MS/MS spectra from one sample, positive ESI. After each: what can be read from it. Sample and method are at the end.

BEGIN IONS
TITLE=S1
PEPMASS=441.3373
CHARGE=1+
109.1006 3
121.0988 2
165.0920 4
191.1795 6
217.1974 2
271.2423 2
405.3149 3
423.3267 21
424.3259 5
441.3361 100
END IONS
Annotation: The ion is C29H45O3+. RT = 7.4 min.
Fragment ions: 109.1006 = C8H13+; 191.1795 = C14H23+; 271.2423 = C20H31+; 405.3149 = C29H41O+ (loss of 2 H2O); 423.3267 = C29H43O2+ (loss of H2O); 441.3361 = precursor

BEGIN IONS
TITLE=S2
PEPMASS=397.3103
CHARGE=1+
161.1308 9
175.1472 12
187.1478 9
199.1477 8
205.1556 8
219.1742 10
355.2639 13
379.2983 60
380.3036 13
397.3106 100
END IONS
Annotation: The ion is C27H41O2+. RT = 7.4 min.
Fragment ions: 187.1478 = C14H19+; 199.1477 = C15H19+; 219.1742 = C15H23O+; 355.2639 = C24H35O2+ (loss of C3H6); 379.2983 = C27H39O+ (loss of H2O); 397.3106 = precursor

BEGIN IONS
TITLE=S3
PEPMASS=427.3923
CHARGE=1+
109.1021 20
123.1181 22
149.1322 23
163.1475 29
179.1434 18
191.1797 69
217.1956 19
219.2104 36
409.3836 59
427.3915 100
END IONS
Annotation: The ion is C30H51O+. Class: Prenol lipids. RT = 7.6 min.
Fragment ions: 109.1021 = C8H13+; 179.1434 = C12H19O+; 191.1797 = C14H23+; 217.1956 = C16H25+; 219.2104 = C16H27+; 409.3836 = C30H49+ (loss of H2O); 427.3915 = precursor

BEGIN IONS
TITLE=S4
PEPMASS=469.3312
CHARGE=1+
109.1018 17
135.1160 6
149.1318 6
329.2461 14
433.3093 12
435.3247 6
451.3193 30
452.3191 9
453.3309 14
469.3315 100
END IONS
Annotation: The ion is C30H45O4+. RT = 7.7 min.
Fragment ions: 109.1018 = C8H13+; 329.2461 = C22H33O2+; 433.3093 = C30H41O2+ (loss of 2 H2O); 451.3193 = C30H43O3+ (loss of H2O); 469.3315 = precursor

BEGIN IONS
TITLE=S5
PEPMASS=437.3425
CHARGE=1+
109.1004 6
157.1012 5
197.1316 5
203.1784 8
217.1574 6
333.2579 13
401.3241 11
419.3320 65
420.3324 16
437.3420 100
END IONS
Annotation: Tentative composition C30H45O2+. RT = 7.8 min.
Fragment ions: 109.1004 = C8H13+; 157.1012 = C12H13+; 197.1316 = C15H17+; 203.1784 = C15H23+; 333.2579 = C25H33+; 419.3320 = C30H43O+ (loss of H2O); 437.3420 = precursor

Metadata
Source given for the study: eudicotyledons
Instrument: Maxis II q-TOF
Preparation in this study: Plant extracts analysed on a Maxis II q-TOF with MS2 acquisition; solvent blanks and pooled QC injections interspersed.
Project: Various plant parts
Keywords: Euphorbia, LC-MS
MassIVE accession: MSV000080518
